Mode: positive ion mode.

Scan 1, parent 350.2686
81.0700 = 0.047 [C6H9+];
108.0807 = 0.160 [C7H10N+];
164.1075 = 0.051 [C10H14NO+];
264.1964 = 0.123 [C16H26NO2+ loss of C5H10O];
350.2678 = 1.000 [C21H36NO3+ (precursor)]
Interpretation: Composition C21H36NO3+; not identified further. Retention 869 s.

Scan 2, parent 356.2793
74.0599 = 0.278 [C3H8NO+];
83.0859 = 0.063 [C6H11+];
93.0695 = 0.052 [C7H9+];
102.0548 = 0.512 [C4H8NO2+];
120.0653 = 1.000 [C4H10NO3+];
150.0583 = 0.063;
356.2810 = 0.121 [C20H38NO4+ (precursor)]
Interpretation: [M+H]+ of FA 16:1 amide of threonine, C20H37NO4; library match, given at the level the spectrum supports. Could also be FA 16:1 amide of homoserine. Retention 814 s.

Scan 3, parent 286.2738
81.0701 = 0.107 [C6H9+];
95.0856 = 0.160 [C7H11+];
109.1003 = 0.088 [C8H13+];
141.1270 = 0.048 [C9H17O+];
267.2315 = 0.077;
269.2462 = 0.155 [C17H33O2+ loss of NH3];
286.2734 = 1.000 [C17H36NO2+ (precursor)]
Interpretation: Composition C17H36NO2+; not identified further. Retention 829 s.

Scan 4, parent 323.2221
85.0645 = 0.034;
94.0651 = 0.060;
109.0653 = 0.012;
137.0593 = 0.122 [C8H9O2+];
179.1059 = 0.065 [C11H15O2+];
221.1532 = 1.000 [C14H21O2+]
Interpretation: Best ion formula, uncertain: C19H31O4+. Retention 773 s.

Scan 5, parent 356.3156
74.0236 = 0.036;
84.0807 = 0.287 [C5H10N+];
88.0391 = 0.154 [C3H6NO2+];
100.1121 = 0.046 [C6H14N+];
113.0595 = 0.040 [C6H9O2+];
130.0860 = 1.000 [C6H12NO2+];
310.3100 = 0.056 [C20H40NO+ loss of CH2O2];
356.3156 = 0.133 [C21H42NO3+ (precursor)]
Interpretation: Ion C21H42NO3+, likely [M+H]+ of C21H41NO3; structure open. Retention 759 s.

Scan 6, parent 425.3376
72.0805 = 0.077 [C4H10N+];
86.0963 = 0.853 [C5H12N+];
95.0850 = 0.041 [C7H11+];
116.0700 = 0.166 [C5H10NO2+];
132.1016 = 1.000 [C6H14NO2+];
143.1178 = 0.191 [C7H15N2O+];
189.1230 = 0.147 [C8H17N2O3+];
294.2421 = 0.322 [C18H32NO2+];
425.3375 = 0.057 [C24H45N2O4+ (precursor)]
Interpretation: Ion C24H45N2O4+, likely [M+H]+ of C24H44N2O4; structure open. Retention 873 s.

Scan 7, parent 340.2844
72.0808 = 0.682 [C4H10N+];
81.0699 = 0.057 [C6H9+];
95.0859 = 0.039 [C7H11+];
107.0856 = 0.028 [C8H11+];
118.0862 = 1.000 [C5H12NO2+];
121.1012 = 0.063 [C9H13+];
123.1174 = 0.024 [C9H15+];
135.1166 = 0.036 [C10H15+];
205.1949 = 0.035 [C15H25+];
223.2054 = 0.043 [C15H27O+];
294.2792 = 0.067;
340.2843 = 0.262 [C20H38NO3+ (precursor)]
Interpretation: Level 3: related to FA 15:1 amide of leucine, with -CH2 (-14.0157 Da). Ion C20H38NO3+, neutral C20H37NO3. Likely change: one CH2 fewer (demethylated form or lower homolog). Retention 866 s.

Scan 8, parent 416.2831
74.0235 = 0.350 [C2H4NO2+];
83.0855 = 0.031;
95.0860 = 0.040;
102.0547 = 0.157 [C4H8NO2+];
120.0800 = 0.086 [C8H10N+];
135.1160 = 0.028;
166.0527 = 1.000 [C5H12NO3S+];
306.2788 = 0.182 [C20H36NO+];
352.2837 = 0.703 [C21H38NO3+ loss of CH4OS];
416.2811 = 0.277 [C22H42NO4S+ (precursor)]
Interpretation: Ion C22H42NO4S+, likely [M+H]+ of C22H41NO4S; structure open. Retention 799 s.

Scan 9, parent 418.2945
81.0700 = 0.033;
91.0543 = 0.057 [C7H7+];
119.0490 = 0.135 [C8H7O+];
123.0438 = 0.167 [C7H7O2+];
136.0754 = 1.000 [C8H10NO+];
165.0542 = 0.388 [C9H9O3+];
182.0806 = 0.939 [C9H12NO3+]
Interpretation: Ion C25H40NO4+, likely [M+H]+ of C25H39NO4; structure open. Retention 840 s.

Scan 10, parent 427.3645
70.0651 = 0.161 [C4H8N+];
84.0808 = 0.039 [C5H10N+];
95.0848 = 0.029 [C7H11+];
112.0866 = 0.121 [C5H10N3+];
116.0704 = 0.242 [C5H10NO2+];
158.0923 = 0.252 [C6H12N3O2+];
175.1186 = 0.200 [C6H15N4O2+];
427.3635 = 1.000 [C23H47N4O3+ (precursor)]
Interpretation: Ion C23H47N4O3+, likely [M+H]+ of C23H46N4O3; structure open. Likely class: Carboxylic acids and derivatives. Retention 803 s.

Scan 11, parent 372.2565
81.0700 = 0.079 [C6H9+];
93.0699 = 0.062 [C7H9+];
102.0553 = 0.090 [C4H8NO2+];
104.0529 = 0.649 [C4H10NS+];
107.0856 = 0.036;
120.0806 = 0.824 [C8H10N+];
121.1012 = 0.075 [C9H13+];
133.0319 = 0.333 [C5H9O2S+];
135.1168 = 0.053 [C10H15+];
150.0581 = 1.000 [C5H12NO2S+];
166.0859 = 0.414 [C9H12NO2+];
223.2054 = 0.045 [C15H27O+];
324.2538 = 0.106 [C19H34NO3+ loss of CH4S];
372.2560 = 0.137 [C20H38NO3S+ (precursor)]
Interpretation: Ion C20H38NO3S+, likely [M+H]+ of C20H37NO3S; structure open. Likely class: Carboxylic acids and derivatives. Retention 859 s.

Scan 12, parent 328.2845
67.0541 = 0.026;
76.0393 = 0.188;
81.0699 = 0.079 [C6H9+];
86.0965 = 0.983 [C5H12N+];
95.0859 = 0.117 [C7H11+];
97.1011 = 0.040 [C7H13+];
109.1015 = 0.055 [C8H13+];
118.0860 = 0.079;
132.1017 = 1.000 [C6H14NO2+];
197.1894 = 0.039 [C13H25O+];
251.2376 = 0.087;
282.2778 = 0.078;
326.2690 = 0.124;
328.2854 = 0.087 [C19H38NO3+ (precursor)]
Interpretation: [M+H]+ of C19H37NO3; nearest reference CCCCCCCCCCCCC(=O)NC(CC(C)C)C(=O)O, or a close isomer. The spectrum does not place double bonds or branches. Retention 868 s.

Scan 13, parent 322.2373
82.0653 = 0.020;
94.0656 = 0.149 [C6H8N+];
137.0593 = 0.135 [C8H9O2+];
178.1221 = 0.155 [C11H16NO+];
221.1533 = 1.000 [C14H21O2+];
304.2265 = 0.067 [C19H30NO2+ loss of H2O];
322.2375 = 0.290 [C19H32NO3+ (precursor)]
Interpretation: Composition C19H32NO3+; not identified further. Retention 771 s.

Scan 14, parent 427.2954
72.0807 = 0.029;
86.0965 = 0.317 [C5H12N+];
95.0855 = 0.024;
118.0648 = 0.036;
132.1020 = 0.149 [C6H14NO2+];
146.0597 = 0.370 [C9H8NO+];
159.0914 = 0.476 [C10H11N2+];
170.0602 = 0.058 [C11H8NO+];
188.0704 = 1.000 [C11H10NO2+];
205.0965 = 0.678 [C11H13N2O2+];
350.3043 = 0.057;
427.2946 = 0.159 [C26H39N2O3+ (precursor)]
Interpretation: Ion C26H39N2O3+, likely [M+H]+ of C26H38N2O3; structure open. Likely class: Carboxylic acids and derivatives. Retention 879 s.

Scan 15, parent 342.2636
74.0600 = 0.319 [C3H8NO+];
81.0697 = 0.068 [C6H9+];
102.0549 = 0.352 [C4H8NO2+];
120.0655 = 1.000 [C4H10NO3+];
121.1009 = 0.057 [C9H13+];
205.1948 = 0.035;
342.2638 = 0.111 [C19H36NO4+ (precursor)]
Interpretation: C19H35NO4, seen as [M+H]+: FA 15:1 amide of threonine. The chain is known only by its carbons and double bonds. Retention 768 s.

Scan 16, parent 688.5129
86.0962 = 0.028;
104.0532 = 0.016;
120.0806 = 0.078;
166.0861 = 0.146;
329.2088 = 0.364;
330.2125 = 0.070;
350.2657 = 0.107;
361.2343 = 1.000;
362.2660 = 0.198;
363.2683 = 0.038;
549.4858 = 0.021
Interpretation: Unknown. Retention 871 s.

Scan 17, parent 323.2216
79.0533 = 0.047 [C6H7+];
93.0697 = 0.058 [C7H9+];
118.0859 = 0.069;
153.0902 = 0.066 [C9H13O2+];
179.1062 = 1.000 [C11H15O2+];
305.2112 = 0.826 [C19H29O3+ loss of H2O];
323.2205 = 0.471 [C19H31O4+ (precursor)]
Interpretation: Best ion formula, uncertain: C19H31O4+. Retention 817 s.

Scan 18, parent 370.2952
74.0598 = 0.296 [C3H8NO+];
95.0852 = 0.045 [C7H11+];
102.0548 = 0.370 [C4H8NO2+];
120.0652 = 1.000 [C4H10NO3+];
134.0446 = 0.044 [C4H8NO4+];
251.2353 = 0.028;
370.2944 = 0.093 [C21H40NO4+ (precursor)]
Interpretation: Composition C21H40NO4+; not identified further. Likely class: Carboxylic acids and derivatives. Retention 846 s.

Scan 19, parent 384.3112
74.0600 = 0.212 [C3H8NO+];
102.0548 = 0.334 [C4H8NO2+];
120.0653 = 1.000 [C4H10NO3+];
150.0583 = 0.333;
384.3101 = 0.121 [C22H42NO4+ (precursor)]
Interpretation: Composition C22H42NO4+; not identified further. Likely class: Carboxylic acids and derivatives. Retention 892 s.

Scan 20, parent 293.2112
81.0696 = 0.079 [C6H9+];
95.0492 = 0.071 [C6H7O+];
109.0646 = 0.782 [C7H9O+];
110.0679 = 0.053;
121.0647 = 0.054 [C8H9O+];
123.0804 = 0.027;
135.0804 = 0.036 [C9H11O+];
151.1117 = 0.075 [C10H15O+];
251.1638 = 0.105 [C15H23O3+ loss of C3H6];
275.2000 = 0.052 [C18H27O2+ loss of H2O];
293.2104 = 1.000 [C18H29O3+ (precursor)]
Interpretation: Composition C18H29O3+; not identified further. Retention 829 s.

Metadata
Species: Pseudoalteromonas
Instrument: impact II
Sample metadata: extract: Wet; strain: Cnat-2-18; medium: agar
Study: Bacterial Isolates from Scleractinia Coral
